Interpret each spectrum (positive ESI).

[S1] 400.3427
400.342 → 36.7 = precursor
359.220 → 1.2
359.146 → 1.5
341.270 → 4.5 = C20H37O4+ loss of C3H9N
323.257 → 1.1
311.295 → 2.4
305.247 → 1.2
283.264 → 21.7 = C18H35O2+
161.132 → 1.1
123.117 → 1.0
121.102 → 1.2
109.102 → 1.7
99.044 → 100.0 = C5H7O2+
95.086 → 2.0
93.070 → 1.2
85.029 → 7.0 = C4H5O2+
83.086 → 1.2
81.070 → 2.0
Annotation: Ion formula C23H46NO4+; adduct and structure open. Estimated probability 1.00. Eluted at 635 s.

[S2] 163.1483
163.148 → 100.0 = precursor
140.082 → 6.0
136.087 → 8.0
135.117 → 14.0 = C10H15+ loss of C2H4
123.079 → 9.3
122.071 → 32.3
121.101 → 50.2 = C9H13+ loss of C3H6
121.065 → 6.3
107.086 → 63.8 = C8H11+ loss of C4H8
105.034 → 6.2
95.086 → 26.2 = C7H11+ loss of C5H8
93.070 → 34.5 = C7H9+ loss of C5H10
91.054 → 6.5 = C7H7+ loss of C5H12
83.086 → 7.6 = C6H11+ loss of C6H8
81.070 → 22.2 = C6H9+ loss of C6H10
81.045 → 6.8
80.948 → 6.9
79.055 → 15.0 = C6H7+ loss of C6H12
Annotation: Ion formula C12H19+; adduct and structure open. Estimated probability 1.00. Eluted at 643 s.

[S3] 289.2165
289.217 → 100.0 = precursor
271.170 → 25.1
257.191 → 21.4 = C18H25O+ loss of CH4O
257.155 → 23.7
229.159 → 31.9 = C16H21O+ loss of C3H8O
173.133 → 25.6 = C13H17+
159.118 → 32.1 = C12H15+
147.117 → 38.6 = C11H15+
145.101 → 30.8 = C11H13+
133.101 → 56.1 = C10H13+
131.086 → 20.0 = C10H11+
121.102 → 18.1 = C9H13+
119.086 → 48.7 = C9H11+
109.101 → 20.8 = C8H13+
105.070 → 54.1 = C8H9+
95.086 → 25.6 = C7H11+
91.054 → 26.3 = C7H7+
81.070 → 22.1 = C6H9+
Annotation: Ion formula C19H29O2+; adduct and structure open. Estimated probability 1.00. Eluted at 633 s.

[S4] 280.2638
280.264 → 40.3 = precursor
263.237 → 57.9 = C18H31O+ loss of NH3
245.227 → 63.9 = C18H29+ loss of H2O + NH3
161.133 → 22.3
147.117 → 27.5 = C11H15+
135.117 → 23.8 = C10H15+
133.101 → 38.1 = C10H13+
123.117 → 33.1 = C9H15+
121.101 → 29.5 = C9H13+
119.086 → 23.9 = C9H11+
109.101 → 68.0 = C8H13+
107.086 → 22.0 = C8H11+
100.076 → 19.5 = C5H10NO+
97.101 → 42.2 = C7H13+
95.086 → 100.0 = C7H11+
93.070 → 26.4 = C7H9+
83.086 → 54.1 = C6H11+
81.070 → 91.1 = C6H9+
Annotation: Ion formula C18H34NO+; adduct and structure open. Likely class: Fatty Acyls. Estimated probability 0.99. Eluted at 639 s.

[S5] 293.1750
293.176 → 4.7 = precursor
261.183 → 3.1
261.149 → 95.5 = C16H21O3+ loss of CH4O
233.192 → 2.7
233.154 → 96.4 = C15H21O2+ loss of C2H4O2
219.138 → 3.4
204.115 → 3.4
191.107 → 23.7 = C12H15O2+
159.117 → 2.3
135.117 → 2.0
129.055 → 100.0 = C6H9O3+
123.117 → 2.0
119.085 → 1.9
109.101 → 3.1
107.085 → 3.0
101.060 → 95.5 = C5H9O2+
95.086 → 4.5 = C7H11+
81.070 → 3.7
Annotation: Likely formula C17H24O4 ([M+H]+, ion C17H25O4+). Estimated probability 1.00. Eluted at 640 s.
Possible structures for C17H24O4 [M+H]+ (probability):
COC(=O)CCCC(=O)c1cc(C(C)C)c(OC)cc1C: 0.11
methyl 5-(4-ethoxy-2,3,6-trimethylphenyl)-5-oxopentanoate, CCOc1cc(C)c(C(=O)CCCC(=O)OC)c(C)c1C: 0.06
other: 0.83

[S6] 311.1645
311.164 → 7.1 = precursor
279.233 → 2.5
279.139 → 77.5 = C19H19O2+ loss of CH4O
279.075 → 3.5
251.144 → 100.0 = C18H19O+ loss of C2H4O2
223.113 → 4.6 = C16H15O+ loss of C4H8O2
222.104 → 47.9 = C16H14O+•
135.117 → 2.6
133.065 → 3.4
123.117 → 2.9
123.081 → 2.1
121.101 → 4.9 = C9H13+
119.086 → 2.1
109.101 → 3.6
107.086 → 2.5
95.086 → 5.2 = C7H11+
83.086 → 2.8
81.070 → 4.3 = C6H9+
Annotation: Ion formula C20H23O3+; adduct and structure open. Estimated probability 0.99. Eluted at 637 s.

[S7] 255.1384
255.138 → 100.0 = precursor
240.114 → 2.5 = C16H16O2+•
199.112 → 3.3 = C14H15O+ loss of C3H4O
197.133 → 2.4 = C15H17+ loss of C2H2O2
195.138 → 2.6
195.118 → 2.4 = C15H15+ loss of C2H4O2
171.118 → 2.2 = C13H15+ loss of C4H4O2
149.133 → 2.1
135.117 → 3.3 = C10H15+
123.117 → 2.7 = C9H15+
121.101 → 3.9 = C9H13+
109.101 → 4.5 = C8H13+
107.086 → 3.4 = C8H11+
97.101 → 2.2 = C7H13+
95.086 → 7.0 = C7H11+
93.070 → 2.0 = C7H9+
83.086 → 3.3 = C6H11+
81.070 → 6.3 = C6H9+
Annotation: Ion formula C17H19O2+; adduct and structure open. Estimated probability 1.00. Eluted at 634 s.

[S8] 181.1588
181.159 → 100.0 = precursor
163.148 → 82.4 = C12H19+ loss of H2O
163.112 → 9.4
139.988 → 11.5
135.117 → 15.3 = C10H15+ loss of C2H6O
123.081 → 21.7 = C8H11O+ loss of C4H10
121.101 → 41.4 = C9H13+ loss of C3H8O
116.972 → 27.3
111.081 → 18.1 = C7H11O+ loss of C5H10
109.102 → 12.0 = C8H13+ loss of C4H8O
107.086 → 42.5 = C8H11+ loss of C4H10O
97.101 → 27.1 = C7H13+ loss of C5H8O
97.065 → 19.5 = C6H9O+ loss of C6H12
95.086 → 28.8 = C7H11+ loss of C5H10O
93.070 → 27.7 = C7H9+ loss of C5H12O
83.086 → 40.1 = C6H11+ loss of C6H10O
81.070 → 43.3 = C6H9+
79.055 → 9.0 = C6H7+
Annotation: Ion formula C12H21O+; adduct and structure open. Estimated probability 1.00. Eluted at 642 s.

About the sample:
Source given for the study: environmental samples
Mass spectrometer: Q Exactive
Study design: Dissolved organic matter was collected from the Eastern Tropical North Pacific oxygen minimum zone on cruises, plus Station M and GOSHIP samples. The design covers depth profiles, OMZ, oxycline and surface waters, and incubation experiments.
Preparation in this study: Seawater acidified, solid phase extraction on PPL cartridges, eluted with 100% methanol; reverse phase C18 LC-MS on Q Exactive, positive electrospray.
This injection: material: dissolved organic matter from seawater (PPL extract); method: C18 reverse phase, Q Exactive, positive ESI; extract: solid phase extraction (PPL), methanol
Dataset: Lab ETNP 2017 and 2018
Repository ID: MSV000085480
